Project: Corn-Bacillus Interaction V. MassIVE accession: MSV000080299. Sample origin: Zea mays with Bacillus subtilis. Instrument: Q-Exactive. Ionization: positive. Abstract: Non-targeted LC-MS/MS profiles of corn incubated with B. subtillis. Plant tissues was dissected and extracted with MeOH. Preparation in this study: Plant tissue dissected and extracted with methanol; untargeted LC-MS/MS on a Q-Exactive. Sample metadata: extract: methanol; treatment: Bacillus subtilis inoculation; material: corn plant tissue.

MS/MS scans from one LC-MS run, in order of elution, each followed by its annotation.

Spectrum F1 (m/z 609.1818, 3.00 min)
431.0972	30 "C21H19O10+"
427.1022	40
413.0865	54 "C21H17O9+"
409.0917	27
396.0796	28
395.0761	100
367.0812	55 "C20H15O7+"
339.0864	40 "C19H15O6+"
315.0490	64
299.0543	78
Result: Level 3: C28H32O15 | [M+H]+ | Diosmin or isomer | COc1ccc(-c2cc(=O)c3c(O)cc(OC4OC(COC5OC(C)C(O)C(O)C5O)C(O)C(O)C4O)cc3o2)cc1O

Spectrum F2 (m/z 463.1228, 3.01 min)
413.0866	37 "C21H17O9+ (CH6O2 lost)"
395.0762	63 "C21H15O8+ (CH8O3 lost)"
367.0817	40 "C20H15O7+ (C2H8O4 lost)"
339.0927	31
329.0648	22 "C17H13O7+"
327.0500	24 "C17H11O7+"
315.0491	39 "C16H11O7+"
313.0699	20 "C17H13O6+"
300.0575	20
299.0544	100 "C16H11O6+"
Result: Composition C22H23O11+; not identified further. Estimated probability 0.99.

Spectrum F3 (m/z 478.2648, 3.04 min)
213.1849	59 "C13H25O2+"
195.1743	100 "C13H23O+"
177.1638	73 "C13H21+"
139.1118	56 "C9H15O+"
127.0390	89 "C6H7O3+"
109.0285	49 "C6H5O2+"
105.0183	93 "C3H5O4+"
97.0284	35 "C5H5O2+"
87.0078	33 "C3H3O3+"
85.0285	76 "C4H5O2+"
Result: Ion C22H40NO10+, likely [M+NH4]+ of C22H36O10; structure open. Estimated probability 0.97.

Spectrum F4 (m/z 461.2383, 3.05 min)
213.1849	30 "C13H25O2+"
195.1743	100 "C13H23O+"
177.1639	62 "C13H21+"
139.1118	87 "C9H15O+"
127.0389	57 "C6H7O3+"
121.1012	30 "C9H13+"
111.1168	50 "C8H15+"
109.0284	28 "C6H5O2+"
105.0182	47 "C3H5O4+"
85.0285	51 "C4H5O2+"
Result: Ion C22H37O10+, likely [M+H]+ of C22H36O10; structure open. Estimated probability 0.97.
Chance of each structure for C22H36O10 [M+H]+: CC(CCC1C(C)CC(=O)CC1(C)C)OC1OC(COC(=O)CC(=O)O)C(O)C(O)C1O (in silico) (0.10); not listed (0.90)

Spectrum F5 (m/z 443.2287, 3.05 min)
427.1022	10
409.0909	10
313.0699	14
213.0395	29 "C9H9O6+"
128.0437	7
127.0390	100 "C6H7O3+"
109.0286	35 "C6H5O2+"
99.0443	14 "C5H7O2+"
85.0285	19 "C4H5O2+"
81.0337	29 "C5H5O+"
Result: Composition C22H35O9+; not identified further. Estimated probability 0.95.

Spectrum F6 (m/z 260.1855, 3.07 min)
212.1361	15
211.1329	100 "C12H19O3+ (CH7NO lost)"
193.1224	47 "C12H17O2+ (CH9NO2 lost)"
189.1122	14 "C9H17O4+ (C4H9N lost)"
175.1118	18 "C12H15O+ (CH11NO3 lost)"
157.1013	12 "C12H13+"
149.0962	16 "C10H13O+"
147.1170	16 "C11H15+"
133.1013	13 "C10H13+"
81.0337	12 "C5H5O+"
Result: Ion C13H26NO4+, likely [M+NH4]+ of C13H22O4; structure open. Estimated probability 0.98.

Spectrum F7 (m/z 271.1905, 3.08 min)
271.1908	73 "C15H27O4+ precursor"
161.1325	45 "C12H17+"
133.1014	28 "C10H13+"
119.0856	34 "C9H11+"
107.0858	20 "C8H11+"
105.0699	28 "C8H9+"
95.0856	100 "C7H11+"
93.0701	25 "C7H9+"
83.0857	31 "C6H11+"
81.0701	81 "C6H9+"
Result: Composition C15H27O4+; not identified further. Estimated probability 1.00.

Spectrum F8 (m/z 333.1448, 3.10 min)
302.1254	12 "C16H18N2O4+•"
301.1176	56 "C16H17N2O4+ (CH4O lost)"
284.1153	20 "C16H16N2O3+•"
283.1070	68 "C16H15N2O3+ (CH6O2 lost)"
256.1198	18 "C15H16N2O2+•"
255.1124	100 "C15H15N2O2+ (C2H6O3 lost)"
241.0970	40 "C14H13N2O2+ (C3H8O3 lost)"
227.1211	13
118.0866	8 "C5H12NO2+"
105.0698	23 "C8H9+"
Result: Ion C17H21N2O5+, likely [M+H]+ of C17H20N2O5; structure open. Estimated probability 0.93.

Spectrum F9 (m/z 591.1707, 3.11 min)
445.1126	48 "C22H21O10+"
428.1055	23
427.1022	80 "C22H19O9+"
409.0916	68 "C22H17O8+"
381.0968	40 "C21H17O7+"
343.0809	27 "C18H15O7+"
339.0861	21 "C19H15O6+"
314.0735	22
313.0698	100 "C17H13O6+"
85.0285	32 "C4H5O2+"
Result: Ion C28H31O14+, likely [M+H]+ of C28H30O14; structure open. Estimated probability 0.97.
Chance of each structure for C28H30O14 [M+H]+: COc1cc(-c2cc(=O)c3c(O)c(C4OC(C)C(O)C(=O)C4OC4OC(C)C(O)C(O)C4O)c(O)cc3o2)ccc1O (in silico) (0.13); not listed (0.87)

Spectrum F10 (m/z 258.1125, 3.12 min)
258.1121	96 "C15H16NO3+ precursor"
230.1177	8 "C14H16NO2+ (CO lost)"
106.0732	10
105.0699	100 "C8H9+"
97.0649	4 "C6H9O+"
Result: Composition C15H16NO3+; not identified further. Estimated probability 0.94.

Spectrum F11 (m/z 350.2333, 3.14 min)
333.1337	7
332.2209	4 "C20H30NO3+ (H2O lost)"
320.1459	6
165.1126	11
164.1070	100 "C10H14NO+"
146.0983	5
105.0699	38 "C8H9+"
Result: Formula only (level 4): C20H31NO4, [M+H]+.

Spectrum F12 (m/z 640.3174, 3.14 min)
282.1819	22 "C16H26O4+•"
281.1742	100 "C16H25O4+"
191.1445	6
173.1340	4
171.1177	5 "C13H15+"
147.1183	14
95.0864	5 "C7H11+"
93.0708	7 "C7H9+"
85.0291	7 "C4H5O2+"
79.0552	5 "C6H7+"
Result: Ion C28H50NO15+, likely [M+NH4]+ of C28H46O15; structure open. Estimated probability 0.95.

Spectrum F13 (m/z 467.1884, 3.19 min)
467.1879	27 "C21H32NaO10+ precursor"
307.1511	24 "C15H24NaO5+"
306.1390	19
305.1353	100 "C15H22NaO5+"
271.1906	7 "C15H27O4+"
261.1463	8 "C14H22NaO3+"
Result: Ion C21H32NaO10+, likely [M+Na]+ of C21H32O10; structure open. Estimated probability 0.96.

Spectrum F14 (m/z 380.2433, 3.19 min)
380.2448	14 "C21H34NO5+ precursor"
269.1745	27 "C15H25O4+"
181.1059	11
180.1019	100 "C10H14NO2+"
177.0547	34 "C10H9O3+"
127.0390	11 "C6H7O3+"
121.0648	74 "C8H9O+"
119.0339	21 "C4H7O4+"
93.0700	9 "C7H9+"
81.0701	9 "C6H9+"
Result: Tentative composition C21H34NO5+. Estimated probability 0.56.

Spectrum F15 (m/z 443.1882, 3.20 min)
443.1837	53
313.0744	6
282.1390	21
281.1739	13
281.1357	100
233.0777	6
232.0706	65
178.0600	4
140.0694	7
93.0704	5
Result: Unknown.

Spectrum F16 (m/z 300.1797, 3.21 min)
284.1847	7
283.1732	19
282.1695	64 "C15H24NO4+ (H2O lost)"
265.1621	18
264.1591	100 "C15H22NO3+ (2 H2O lost)"
251.1513	6
250.1434	38 "C14H20NO3+ (CH6O2 lost)"
161.0962	9 "C11H13O+"
122.0615	8
93.0700	8 "C7H9+"
Result: Tentative composition C15H26NO5+. Estimated probability 0.59.

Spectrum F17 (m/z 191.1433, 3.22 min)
191.1430	100 "C13H19O+ precursor"
173.1325	56 "C13H17+ (H2O lost)"
135.0804	72 "C9H11O+ (C4H8 lost)"
133.1012	20 "C10H13+ (C3H6O lost)"
131.0856	39 "C10H11+ (C3H8O lost)"
123.0804	30 "C8H11O+ (C5H8 lost)"
121.1012	36 "C9H13+ (C4H6O lost)"
109.1012	78 "C8H13+ (C5H6O lost)"
109.0648	70 "C7H9O+ (C6H10 lost)"
107.0855	34 "C8H11+ (C5H8O lost)"
Result: Composition C13H19O+; not identified further. Estimated probability 1.00.

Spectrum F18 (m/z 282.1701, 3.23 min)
266.1756	29
264.1591	100 "C15H22NO3+ (H2O lost)"
252.1630	20
250.1443	32 "C14H20NO3+ (CH4O lost)"
147.1187	19
119.0867	20
95.0865	25 "C7H11+"
93.0698	34 "C7H9+"
91.0550	24 "C7H7+"
81.0708	27 "C6H9+"
Result: Composition C15H24NO4+; not identified further. Estimated probability 0.98.

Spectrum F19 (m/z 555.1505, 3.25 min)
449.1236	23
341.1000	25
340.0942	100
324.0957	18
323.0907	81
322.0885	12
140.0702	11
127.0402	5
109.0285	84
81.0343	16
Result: No annotation.

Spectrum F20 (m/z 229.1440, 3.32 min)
197.1171	13 "C11H17O3+ (CH4O lost)"
179.1066	18 "C11H15O2+ (CH6O2 lost)"
173.1172	12 "C9H17O3+ (C3H4O lost)"
161.0961	9 "C11H13O+ (CH8O3 lost)"
137.0961	11 "C9H13O+ (C3H8O3 lost)"
127.1117	50 "C8H15O+"
123.1168	15 "C9H15+"
119.0855	6 "C9H11+"
110.1045	11
109.1012	100 "C8H13+"
Result: Ion C12H21O4+, likely [M+H]+ of C12H20O4; structure open. Likely class: Keto acids and derivatives. Estimated probability 0.98.

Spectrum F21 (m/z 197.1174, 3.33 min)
178.0498	8
150.0549	6
140.0706	24
133.1012	12 "C10H13+ (CH2O2 + H2O lost)"
127.1118	21 "C8H15O+ (C3H2O2 lost)"
125.0025	5
113.9637	5
110.1058	11
109.1012	100 "C8H13+ (C3H4O3 lost)"
86.0965	8
Result: Composition C11H17O3+; not identified further. Estimated probability 0.98.

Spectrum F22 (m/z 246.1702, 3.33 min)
211.1330	25 "C12H19O3+ (H2O + NH3 lost)"
198.1204	13
197.1172	82 "C11H17O3+ (CH7NO lost)"
179.1067	43 "C11H15O2+ (CH9NO2 lost)"
173.1172	23 "C9H17O3+ (C3H7NO lost)"
155.1067	13 "C9H15O2+ (C3H9NO2 lost)"
127.1118	77 "C8H15O+"
124.0870	79
123.1168	25 "C9H15+"
109.1012	100 "C8H13+"
Result: Ion C12H24NO4+, likely [M+NH4]+ of C12H20O4; structure open. Estimated probability 0.97.

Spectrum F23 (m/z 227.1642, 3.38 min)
163.1117	47 "C11H15O+ (C2H8O2 lost)"
159.1169	43 "C12H15+ (CH8O3 lost)"
149.1325	74 "C11H17+ (C2H6O3 lost)"
135.1168	68 "C10H15+ (C3H8O3 lost)"
133.1012	39 "C10H13+ (C3H10O3 lost)"
121.1012	31 "C9H13+"
107.0855	50 "C8H11+"
95.0855	46 "C7H11+"
93.0699	79 "C7H9+"
81.0700	100 "C6H9+"
Result: Ion C13H23O3+, likely [M+H]+ of C13H22O3; structure open. Estimated probability 0.92.

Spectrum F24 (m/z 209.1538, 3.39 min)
177.1273	31 "C12H17O+ (CH4O lost)"
159.1170	34 "C12H15+ (CH6O2 lost)"
149.1325	38 "C11H17+ (C2H4O2 lost)"
135.1168	56 "C10H15+ (C3H6O2 lost)"
107.0855	26 "C8H11+"
95.0856	62 "C7H11+"
93.0699	73 "C7H9+"
84.9598	41
81.0700	100 "C6H9+"
79.0544	24 "C6H7+"
Result: Composition C13H21O2+; not identified further. Estimated probability 1.00.

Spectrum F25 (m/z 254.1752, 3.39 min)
237.1677	22
236.1644	100 "C14H22NO2+ (H2O lost)"
204.1382	11 "C13H18NO+ (CH6O2 lost)"
168.0977	7
167.0941	58 "C9H13NO2+•"
150.1278	19 "C10H16N+"
140.0706	16 "C7H10NO2+"
137.0843	9
136.0757	56 "C8H10NO+"
122.0600	10 "C7H8NO+"
Result: Ion C14H24NO3+, likely [M+H]+ of C14H23NO3; structure open. Estimated probability 0.95.

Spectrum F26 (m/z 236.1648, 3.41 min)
236.1645	97 "C14H22NO2+ precursor"
204.1382	12 "C13H18NO+ (CH4O lost)"
176.1436	8 "C12H18N+ (C2H4O2 lost)"
168.1001	11
167.0942	89 "C9H13NO2+•"
152.0709	7 "C8H10NO2+ (C6H12 lost)"
150.1278	25 "C10H16N+ (C4H6O2 lost)"
137.0845	15 "C8H11NO+•"
136.0758	100 "C8H10NO+"
122.0601	10 "C7H8NO+"
Result: Composition C14H22NO2+; not identified further. Estimated probability 0.99.

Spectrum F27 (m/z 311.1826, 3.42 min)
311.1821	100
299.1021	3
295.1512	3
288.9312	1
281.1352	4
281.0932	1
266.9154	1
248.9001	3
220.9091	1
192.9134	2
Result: Unknown.

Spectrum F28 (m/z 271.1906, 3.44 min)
271.1902	83 "C15H27O4+ precursor"
161.1326	45 "C12H17+"
133.1012	23 "C10H13+"
119.0856	30 "C9H11+"
105.0698	17 "C8H9+"
97.0658	20 "C6H9O+"
95.0855	100 "C7H11+"
93.0699	20 "C7H9+"
83.0857	24 "C6H11+"
81.0700	74 "C6H9+"
Result: Composition C15H27O4+; not identified further. Estimated probability 1.00.

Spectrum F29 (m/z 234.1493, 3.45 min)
217.1417	18
216.1384	100 "C14H18NO+ (H2O lost)"
203.0705	8
189.0908	10 "C12H13O2+ (C2H7N lost)"
167.0943	7
161.0964	7 "C11H13O+ (C3H7NO lost)"
136.0773	5
106.0733	6
105.0699	53 "C8H9+"
95.0491	44 "C6H7O+"
Result: Composition C14H20NO2+; not identified further. Estimated probability 0.99.

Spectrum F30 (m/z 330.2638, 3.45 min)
330.2637	15 "C18H36NO4+ precursor"
312.2527	13 "C18H34NO3+ (H2O lost)"
131.1261	8
130.1227	100 "C7H16NO+"
88.1122	8 "C5H14N+"
Result: Tentative composition C18H36NO4+. Estimated probability 0.60.

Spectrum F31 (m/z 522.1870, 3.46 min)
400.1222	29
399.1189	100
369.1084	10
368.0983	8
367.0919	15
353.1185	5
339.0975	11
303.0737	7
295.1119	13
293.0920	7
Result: Not annotated.

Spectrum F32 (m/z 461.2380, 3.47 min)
282.1782	21
281.1741	100 "C16H25O4+"
207.1377	24 "C13H19O2+"
171.1165	30 "C13H15+"
147.1169	35 "C11H15+"
119.0868	15
105.0701	25 "C8H9+"
93.0700	31 "C7H9+"
91.0551	14 "C7H7+"
79.0551	17 "C6H7+"
Result: Ion C22H37O10+, likely [M+H]+ of C22H36O10; structure open. Estimated probability 0.94.

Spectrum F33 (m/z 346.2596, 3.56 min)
275.2002	100 "C18H27O2+ (H9NO3 lost)"
195.1379	65
173.1175	71 "C9H17O3+"
149.1325	36 "C11H17+"
133.1011	30 "C10H13+"
109.1012	40 "C8H13+"
107.0855	42 "C8H11+"
95.0855	32 "C7H11+"
93.0699	30 "C7H9+"
81.0701	56 "C6H9+"
Result: Ion C18H36NO5+, likely [M+NH4]+ of C18H32O5; structure open. Estimated probability 0.98.

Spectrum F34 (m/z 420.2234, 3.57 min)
145.0495	7 "C6H9O4+"
137.1325	33 "C10H17+"
135.0441	14 "C8H7O2+"
127.0389	11 "C6H7O3+"
105.0183	10 "C3H5O4+"
97.0285	9 "C5H5O2+"
95.0855	17 "C7H11+"
85.0285	7 "C4H5O2+"
82.0733	7
81.0700	100 "C6H9+"
Result: Ion C19H34NO9+, likely [M+NH4]+ of C19H30O9; structure open. Estimated probability 0.98.
Chance of each structure for C19H30O9 [M+NH4]+: C=CC(C)(CCC=C(C)C)OC1OC(COC(=O)CC(=O)O)C(O)C(O)C1O (0.44); CC(C)=CCCC(C)=CCOC1OC(COC(=O)CC(=O)O)C(O)C(O)C1O (0.33); not listed (0.23)

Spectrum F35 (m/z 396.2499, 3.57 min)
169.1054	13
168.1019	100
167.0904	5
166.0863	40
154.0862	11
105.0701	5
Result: Unknown.

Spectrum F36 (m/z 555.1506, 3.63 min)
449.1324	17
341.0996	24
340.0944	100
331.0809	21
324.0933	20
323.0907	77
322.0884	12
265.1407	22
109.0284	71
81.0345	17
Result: No annotation.

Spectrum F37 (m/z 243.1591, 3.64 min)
211.1329	49 "C12H19O3+ (CH4O lost)"
193.1223	100 "C12H17O2+ (CH6O2 lost)"
175.1117	31 "C12H15O+ (CH8O3 lost)"
157.1012	25 "C12H13+ (CH10O4 lost)"
147.1168	23 "C11H15+ (C2H8O4 lost)"
95.0491	35 "C6H7O+"
91.0542	20 "C7H7+"
83.0856	41 "C6H11+"
81.0700	20 "C6H9+"
81.0337	86 "C5H5O+"
Result: Ion C13H23O4+, likely [M+H]+ of C13H22O4; structure open. Estimated probability 0.96.

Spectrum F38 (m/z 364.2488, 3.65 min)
364.2487	9 "C21H34NO4+ precursor"
347.2411	5
346.2377	16 "C21H32NO3+ (H2O lost)"
165.1105	12
164.1071	100 "C10H14NO+"
146.0965	5 "C10H12N+"
106.0733	4
105.0699	47 "C8H9+"
Result: Tentative composition C21H34NO4+. Estimated probability 0.65.
